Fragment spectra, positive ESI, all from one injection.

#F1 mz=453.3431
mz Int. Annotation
85.0287 15
89.0599 22
95.0494 16
96.0812 121 C6H10N+
113.0235 16
113.1076 60 C6H13N2+
114.0916 385 C6H12NO+
115.0946 28
123.0439 20
133.0861 16
167.0703 18
181.0495 263 C9H9O4+
208.1804 24
209.1647 406 C12H21N2O+
210.1681 60
226.1911 130 C12H24N3O+
227.1753 65 C12H23N2O2+
227.1950 17
228.1594 102 C12H22NO3+
229.1627 15
239.0893 17
321.2652 21
322.2485 394 C18H32N3O2+ (loss of C6H13NO2)
323.2527 85
325.0922 16
339.2754 42 C18H35N4O2+ (loss of C6H10O2)
340.2567 58
435.3326 720 C24H43N4O3+ (loss of H2O)
436.3356 252
437.3387 23
453.3431 999 C24H45N4O4+ precursor
Result: The ion is C24H45N4O4+. (p = 0.98). RT = 142 s

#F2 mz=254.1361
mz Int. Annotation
79.0549 26 C6H7+ (loss of C5H14NNaO4)
81.0705 37 C6H9+ (loss of C5H12NNaO4)
93.0714 40
95.0496 48 C6H7O+ (loss of C5H14NNaO3)
95.0870 39
96.0824 25
97.0663 32
99.0445 129 C5H7O2+ (loss of C6H14NNaO2)
99.0809 25 C6H11O+ (loss of C5H10NNaO3)
107.0859 37 C8H11+ (loss of C3H10NNaO4)
109.0652 60 C7H9O+ (loss of C4H12NNaO3)
111.0808 65 C7H11O+ (loss of C4H10NNaO3)
119.0857 25 C9H11+ (loss of C2H10NNaO4)
121.1015 55 C9H13+ (loss of C2H8NNaO4)
123.0822 39
125.0600 39 C7H9O2+ (loss of C4H12NNaO2)
127.0772 30
133.1014 24
135.0809 38 C9H11O+ (loss of C2H10NNaO3)
139.0760 25 C8H11O2+ (loss of C3H10NNaO2)
139.1117 68 C9H15O+ (loss of C2H6NNaO3)
149.0982 39
151.0755 26 C9H11O2+ (loss of C2H10NNaO2)
153.0912 48 C9H13O2+ (loss of C2H8NNaO2)
169.0859 55 C9H13O3+ (loss of C2H8NNaO)
177.0914 39 C11H13O2+ (loss of H8NNaO2)
181.0869 27 C10H13O3+ (loss of CH8NNaO)
191.1068 41
195.1012 64 C11H15O3+ (loss of H6NNaO)
209.1170 28
214.1435 27 C11H20NO3+ (loss of HNaO)
219.1050 37
219.1377 28
237.1125 53
237.1524 65
254.1360 999 C11H21NNaO4+ precursor
Result: The ion is C11H21NNaO4+. Another ion of the same compound would help confirm this. (p = 0.97). RT = 134 s

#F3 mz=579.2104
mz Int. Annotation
85.0290 21
87.0446 137 C4H7O2+
89.0602 66 C4H9O2+
113.0599 27
123.0442 60 C7H7O2+
127.0391 69 C6H7O3+
133.0859 44
139.0391 23
145.0648 33
163.0390 27
167.0702 999 C9H11O3+
168.0736 104
173.0596 226 C11H9O2+
174.0631 30
181.0494 281 C9H9O4+
182.0526 27
205.0859 73 C12H13O3+
219.1016 25
233.0808 129 C13H13O4+
233.1157 41
235.0965 77 C13H15O4+
249.1117 22
287.0549 28
387.1434 207 C21H23O7+ (loss of C7H12O6)
388.1475 67
401.1592 42 C22H25O7+ (loss of C6H10O6)
409.0896 23
417.1539 159 C22H25O8+ (loss of C6H10O5)
418.1577 47
579.2069 378 C28H35O13+ precursor
Result: The ion is C28H35O13+. Likely class: Lignan glycosides. (p = 1.00). RT = 141 s.
Chance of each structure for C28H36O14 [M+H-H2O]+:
- COc1cc(C2OCC3(OC4OC(CO)C(O)C(O)C4O)C(c4cc(OC)c(O)c(OC)c4)OCC23)cc(OC)c1O 0.15
- something else 0.85

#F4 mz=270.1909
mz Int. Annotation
89.0602 651 C4H9O2+ (loss of C7H19NO4)
90.0635 33
103.0758 999 C5H11O2+ from *CCOCCOC
104.0790 65
133.0860 445
134.0893 37
147.1016 302 C7H15O3+ from *CCOCCOCCOC
148.1049 32
165.1121 31
177.1121 92 C8H17O4+ (loss of C3H11NO2)
209.1383 43 C9H21O5+ (loss of C2H7NO)
253.1644 712 C11H25O6+ (loss of NH3)
254.1678 108
Result: Best structure, with high confidence: 2,5,8,11,14-Pentaoxahexadecan-16-ol, COCCOCCOCCOCCOCCO (C11H24O6, [M+NH4]+). Likely class: Organooxygen compounds. (p = 0.95). RT = 109 s.
Chance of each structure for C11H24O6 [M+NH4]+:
- 2,5,8,11,14-Pentaoxahexadecan-16-ol, COCCOCCOCCOCCOCCO 0.95
- something else 0.05

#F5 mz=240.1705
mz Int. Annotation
81.0705 221 C6H9+ (loss of C6H13N3O2)
93.0704 36
95.0496 53 C6H7O+ (loss of C6H15N3O)
95.0860 200 C7H11+ (loss of C5H11N3O2)
97.0652 39
99.0445 163 C5H7O2+ (loss of C7H15N3)
107.0859 47 C8H11+ (loss of C4H11N3O2)
109.0651 41 C7H9O+ (loss of C5H13N3O)
109.1014 27
111.0808 41 C7H11O+ (loss of C5H11N3O)
119.0858 38
121.1014 27
123.0806 84 C8H11O+ (loss of C4H11N3O)
123.1170 55 C9H15+ (loss of C3H7N3O2)
125.0961 26
135.0804 48 C9H11O+ (loss of C3H11N3O)
135.1168 54 C10H15+ (loss of C2H7N3O2)
137.0964 33
137.1325 781 C10H17+ (loss of C2H5N3O2)
138.1358 95
141.0910 38
151.0389 39
154.1589 41 C10H20N+ (loss of C2H2N2O2)
159.1168 29
163.1117 66 C11H15O+ (loss of CH7N3O)
165.0913 27
167.0703 33
177.0913 27
180.1383 115 C11H18NO+ (loss of CH4N2O)
181.1223 31
197.1648 999 C11H21N2O+ (loss of HNCO)
198.1682 135
205.1223 61
223.1318 65
224.1277 53
240.1708 283 C12H22N3O2+ precursor
Result: C12H22N3O2+; most likely C12H21N3O2 as [M+H]+. No structure assigned. (p = 0.96). RT = 138 s.
Chance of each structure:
- (5-isocyanato-1,3,3-trimethylcyclohexyl)methylurea, CC1(C)CC(N=C=O)CC(C)(CNC(N)=O)C1 as [M+H]+ 0.18
- [3-(isocyanatomethyl)-3,5,5-trimethylcyclohexyl]urea, CC1(C)CC(NC(N)=O)CC(C)(CN=C=O)C1 as [M+H]+ 0.05
- Isophorone diisocyanate, CC1(C)CC(N=C=O)CC(C)(CN=C=O)C1 as [M+NH4]+ 0.04
- something else 0.73

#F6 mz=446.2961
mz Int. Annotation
85.0289 59 C4H5O2+
87.0446 91 C4H7O2+
89.0602 999 C4H9O2+
90.0635 55
103.0757 63 C5H11O2+
107.0706 22
129.0548 35
131.0705 32
133.0497 20
133.0860 712
134.0893 52
143.1176 22
147.1015 56 C7H15O3+
171.1126 22
177.1121 204 C8H17O4+
191.1276 23
221.1383 29
233.1172 39
239.1485 27
251.1276 36
283.1750 38
327.2013 25
371.2278 26
429.2692 97 C19H41O10+ (loss of NH3)
430.2725 24
Result: C19H44NO10+; most likely C19H40O10 as [M+NH4]+. No structure assigned. Likely class: Organooxygen compounds. (p = 0.98). RT = 141 s.
Chance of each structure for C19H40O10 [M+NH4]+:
- CC(O)COCCOCCOCCOCCOCCOCCOCCOCCO 0.27
- CC(CO)OCCOCCOCCOCCOCCOCCOCCOCCO (in silico) 0.09
- nonaethylene glycol monomethyl ether, COCCOCCOCCOCCOCCOCCOCCOCCOCCO 0.07
- OCCCOCCOCCOCCOCCOCCOCCOCCOCCO (in silico) 0.04
- something else 0.53

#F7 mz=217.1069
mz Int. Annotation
79.0548 90 C6H7+ (loss of C4H10O5)
81.0704 30
83.0497 131 C5H7O+ (loss of C5H10O4)
83.0861 47 C6H11+ (loss of C4H6O5)
85.0653 44 C5H9O+ (loss of C5H8O4)
87.0446 52 C4H7O2+ (loss of C6H10O3)
89.0239 47 C3H5O3+ (loss of C7H12O2)
97.0652 195 C6H9O+ (loss of C4H8O4)
99.0444 35
101.0601 49 C5H9O2+ (loss of C5H8O3)
111.0444 221 C6H7O2+ (loss of C4H10O3)
111.0807 29
113.0599 30
115.0756 80 C6H11O2+ (loss of C4H6O3)
123.1170 20
125.0599 172 C7H9O2+ (loss of C3H8O3)
127.0755 68 C7H11O2+ (loss of C3H6O3)
128.1068 22
129.0548 73 C6H9O3+ (loss of C4H8O2)
137.0960 24
143.0703 948 C7H11O3+ (loss of C3H6O2)
144.0734 79
153.0909 44 C9H13O2+ (loss of CH2O2 + H2O)
155.0702 928 C8H11O3+ (loss of C2H6O2)
156.0737 94
158.1178 27
161.0808 212 C7H13O4+ (loss of C3H4O)
162.0844 25
173.0808 117 C8H13O4+ (loss of C2H4O)
183.1014 50
199.0964 90 C10H15O4+ (loss of H2O)
200.1283 22
217.1070 999 C10H17O5+ precursor
Result: The ion is C10H17O5+. (p = 0.95). RT = 111 s

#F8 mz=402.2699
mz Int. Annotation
87.0446 71 C4H7O2+
89.0603 999 C4H9O2+
90.0636 47
103.0757 42 C5H11O2+
131.0705 23
133.0860 709
134.0894 51
147.1017 51 C7H15O3+
177.1122 194 C8H17O4+
191.1278 34
195.1229 26
221.1383 29
239.1489 42 C10H23O6+ (loss of C7H17NO3)
283.1749 48 C12H27O7+ (loss of C5H13NO2)
327.2011 39
385.2430 147 C17H37O9+ (loss of NH3)
386.2460 38
Result: C17H40NO9+; most likely C17H36O9 as [M+NH4]+. No structure assigned. Likely class: Organooxygen compounds. (p = 0.96). RT = 134 s.
Chance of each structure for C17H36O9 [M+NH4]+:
- COCCOCCOCCOCCOCCOCCOCCOCCO 0.23
- OCCOCCOCCOCCCOCCOCCOCCOCCO (in silico) 0.06
- OCCOCCOCCCOCCOCCOCCOCCOCCO (in silico) 0.03
- something else 0.68

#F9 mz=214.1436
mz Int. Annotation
79.0548 22
81.0704 17
95.0860 87 C7H11+ (loss of C4H9NO3)
107.0858 29
109.1015 24
114.0916 42 C6H12NO+ (loss of C5H8O2)
124.1123 76 C8H14N+ (loss of C3H6O3)
145.0648 18
151.1120 18
155.1064 24
168.1382 29
170.1174 37 C9H16NO2+ (loss of C2H4O)
173.0598 41
179.1067 23
196.1333 766 C11H18NO2+ (loss of H2O)
197.1172 30
197.1365 116
198.1494 23
214.1437 999 C11H20NO3+ precursor
Result: The ion is C11H20NO3+. (p = 0.97). RT = 133 s

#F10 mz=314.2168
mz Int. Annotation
89.0602 679 C4H9O2+
90.0635 37
103.0757 999 C5H11O2+
104.0790 64
133.0859 473
134.0892 40
147.1015 304 C7H15O3+ (loss of C6H17NO4)
148.1046 28
177.1120 133
209.1383 26
253.1643 32
297.1904 495 C13H29O7+ (loss of NH3)
298.1938 92
Result: C13H32NO7+; most likely C13H28O7 as [M+NH4]+. No structure assigned. (p = 0.99). RT = 122 s.
Chance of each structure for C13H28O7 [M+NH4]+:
- hexaethylene glycol monomethyl ether, COCCOCCOCCOCCOCCOCCO 0.50
- something else 0.50

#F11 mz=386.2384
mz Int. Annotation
85.0290 42 C4H5O2+
87.0446 331 C4H7O2+
89.0603 734 C4H9O2+
90.0635 35
103.0394 999 C4H7O3+
103.0757 103 C5H11O2+
104.0428 55
107.0708 40 C4H11O3+
117.0184 71 C4H5O4+
119.0707 42 C5H11O3+
121.0862 45 C5H13O3+
123.1168 62 C9H15+
131.0704 151 C6H11O3+
133.0860 768
134.0894 45
147.0652 170 C6H11O4+
163.0964 41 C7H15O4+
175.0966 95 C8H15O4+
177.1121 196 C8H17O4+
185.0814 28
191.0915 89 C8H15O5+ (loss of C8H21NO4)
207.1228 106 C9H19O5+ (loss of C7H17NO4)
207.1388 31
209.1385 34
219.1233 32
221.1384 47 C10H21O5+ (loss of C6H15NO4)
235.1173 130
239.1486 31
295.1745 75 C13H27O7+ (loss of C3H9NO2)
313.1847 59
323.1708 62 C14H27O8+ (loss of C2H9NO)
327.1991 34
341.1804 734 C14H29O9+ (loss of C2H7N)
342.1838 167
371.2272 56
386.2383 193 C16H36NO9+ precursor
Result: C16H36NO9+; most likely C16H32O9 as [M+NH4]+. No structure assigned. (p = 0.97). RT = 115 s.
Chance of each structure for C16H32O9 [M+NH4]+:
- CCOC(=O)COCCOCCOCCOCCOCCOCCO 0.14
- something else 0.86

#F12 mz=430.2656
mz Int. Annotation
84.0450 27
86.0970 47
87.0446 368 C4H7O2+
89.0602 752 C4H9O2+
90.0636 34
103.0394 999 C4H7O3+
103.0757 121 C5H11O2+
104.0427 61
107.0706 35
114.0918 31
117.0185 172 C4H5O4+
121.0860 36
130.0498 54
131.0704 176 C6H11O3+
133.0860 696
134.0894 52
147.0651 150 C6H11O4+
147.1019 48 C7H15O3+
151.0391 96 C8H7O3+
163.0391 63 C9H7O3+
163.0965 62 C7H15O4+
175.0966 101 C8H15O4+
177.1121 251 C8H17O4+
191.0911 126 C8H15O5+
207.1228 49 C9H19O5+
221.1382 39
235.1173 96 C10H19O6+ (loss of C8H21NO4)
279.1433 33
280.0827 40
283.1753 31
297.1551 33
339.2004 68 C15H31O8+ (loss of C3H9NO2)
367.1967 49 C16H31O9+ (loss of C2H9NO)
385.2067 494 C16H33O10+ (loss of C2H7N)
386.2107 117
430.2652 209 C18H40NO10+ precursor
Result: C18H40NO10+; most likely C18H36O10 as [M+NH4]+. No structure assigned. (p = 0.93). RT = 125 s.
Chance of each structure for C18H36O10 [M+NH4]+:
- CCOC(=O)COCCOCCOCCOCCOCCOCCOCCO 0.35
- COC(=O)CCOCCOCCOCCOCCOCCOCCOCCO 0.13
- something else 0.52

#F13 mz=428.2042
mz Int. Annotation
86.0970 148 C5H12N+
87.0446 83 C4H7O2+
89.0602 79 C4H9O2+
103.0393 42 C4H7O3+
104.1074 841 C5H14NO+
105.1106 50
124.9999 55 C2H6O4P+
131.0703 24
133.0860 54
175.0967 25
184.0733 999 C5H15NO4P+
185.0769 67
245.1375 22
410.1934 69 C17H33NO8P+ (loss of H2O)
428.2041 244 C17H35NO9P+ precursor
Result: [M+H]+ of LPC 9:1;O2, C17H34NO9P. (p = 0.91). RT = 136 s

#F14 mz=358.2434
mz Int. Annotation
86.0969 25
87.0446 75 C4H7O2+
89.0602 999 C4H9O2+
90.0635 55
103.0758 175 C5H11O2+
107.0707 23
123.0442 28
131.0703 32
133.0860 674
134.0891 55
147.1015 120 C7H15O3+
177.1119 166 C8H17O4+ (loss of C7H19NO4)
191.1272 46 C9H19O4+ (loss of C6H17NO4)
195.1232 36
239.1483 53 C10H23O6+ (loss of C5H13NO2)
313.1056 40
341.2166 261 C15H33O8+ (loss of NH3)
342.2205 56
Result: C15H36NO8+; most likely C15H32O8 as [M+NH4]+. No structure assigned. Likely class: Organooxygen compounds. (p = 0.97). RT = 129 s.
Chance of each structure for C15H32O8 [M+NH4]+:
- COCCOCCOCCOCCOCCOCCOCCO 0.30
- OCCCOCCOCCOCCOCCOCCOCCO 0.19
- CC(O)COCCOCCOCCOCCOCCOCCO 0.17
- CC(CO)OCCOCCOCCOCCOCCOCCO (in silico) 0.03
- something else 0.31

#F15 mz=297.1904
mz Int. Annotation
87.0445 103 C4H7O2+
89.0602 763 C4H9O2+
90.0635 41
103.0757 999 C5H11O2+ (loss of C8H18O5)
104.0790 57
133.0860 387
134.0893 25
147.1015 170 C7H15O3+ (loss of C6H14O4)
177.1120 62 C8H17O4+ (loss of C5H12O3)
297.1926 38 C13H29O7+ precursor
Result: The ion is C13H29O7+. Likely class: Organooxygen compounds. (p = 1.00) May be an in-source fragment of F10. RT = 123 s

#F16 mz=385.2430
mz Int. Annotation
87.0446 74 C4H7O2+
89.0602 922 C4H9O2+
90.0635 41
103.0758 999 C5H11O2+
104.0791 62
133.0860 462
134.0894 44
147.1016 233 C7H15O3+
177.1120 95 C8H17O4+
Result: The ion is C17H37O9+. Likely class: Organooxygen compounds. (p = 1.00). RT = 140 s

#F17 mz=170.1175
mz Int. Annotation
79.0549 362 C6H7+ (loss of C3H9NO2)
80.0582 33
81.0705 176 C6H9+ (loss of C3H7NO2)
83.0497 59 C5H7O+ (loss of C4H9NO)
83.0861 700 C6H11+ (loss of C3H5NO2)
84.0894 45
85.0290 38
86.0606 123 C4H8NO+ (loss of C5H8O)
89.0715 106
93.0704 257 C7H9+ (loss of C2H7NO2)
95.0496 48 C6H7O+ (loss of C3H9NO)
95.0859 50 C7H11+ (loss of C2H5NO2)
97.1016 953 C7H13+ (loss of C2H3NO2)
98.1049 88
99.0081 66
100.0762 64 C5H10NO+ (loss of C4H6O)
100.1125 129 C6H14N+ (loss of C3H2O2)
107.0859 908 C8H11+ (loss of CH5NO2)
108.0891 94
109.0651 56 C7H9O+ (loss of C2H7NO)
109.1015 187 C8H13+ (loss of CH3NO2)
111.0443 41 C6H7O2+ (loss of C3H9N)
111.0807 194 C7H11O+ (loss of C2H5NO)
117.0701 47 C9H9+ (loss of 2 H2O + NH3)
124.1123 428 C8H14N+ (loss of CH2O2)
125.0963 999 C8H13O+ (loss of CH3NO)
126.0996 99
135.0805 418 C9H11O+ (loss of H2O + NH3)
136.0837 53
142.1227 332 C8H16NO+ (loss of CO)
143.1258 34
148.9771 51
150.0617 32
152.1067 75 C9H14NO+ (loss of H2O)
153.0909 260 C9H13O2+ (loss of NH3)
170.1175 692 C9H16NO2+ precursor
Result: The ion is C9H16NO2+. (p = 1.00). RT = 134 s.
Chance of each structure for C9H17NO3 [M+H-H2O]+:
- 9-amino-9-oxononanoic acid, NC(=O)CCCCCCCC(=O)O 0.10
- something else 0.90

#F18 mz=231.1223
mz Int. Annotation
79.0549 35
83.0861 999 C6H11+ (loss of C5H8O5)
84.0894 69
87.0809 24
93.0704 75 C7H9+ (loss of C4H10O5)
95.0860 72 C7H11+ (loss of C4H8O5)
97.0652 25
111.0808 590 C7H11O+ (loss of C4H8O4)
112.0841 54
121.0650 58 C8H9O+ (loss of C3H10O4)
121.1014 52 C9H13+ (loss of C2H6O5)
129.0911 132 C7H13O2+ (loss of C4H6O3)
131.0858 21
139.0754 106 C8H11O2+ (loss of C3H8O3)
149.0962 29
157.0859 347 C8H13O3+ (loss of C3H6O2)
158.0892 34
166.1590 38
167.1066 39
175.0965 872 C8H15O4+ (loss of C3H4O)
176.0999 85
184.1696 513
185.1730 138
196.1331 26
213.1120 460 C11H17O4+ (loss of H2O)
214.1152 68
214.1434 49
231.1224 594 C11H19O5+ precursor
Result: C11H19O5+; most likely C11H18O5 as [M+H]+. No structure assigned. (p = 0.81). RT = 138 s.
Chance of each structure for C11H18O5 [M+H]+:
- 8-(oxiran-2-ylmethoxy)-8-oxooctanoic acid, O=C(O)CCCCCCC(=O)OCC1CO1 0.23
- something else 0.77

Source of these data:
Listed for the study as a whole: Homo sapiens, environmental samples
Mass spectrometer: Orbitrap (Q-Exactive)
Study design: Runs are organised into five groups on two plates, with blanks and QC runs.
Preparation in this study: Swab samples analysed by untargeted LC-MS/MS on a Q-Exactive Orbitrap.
Material: swab
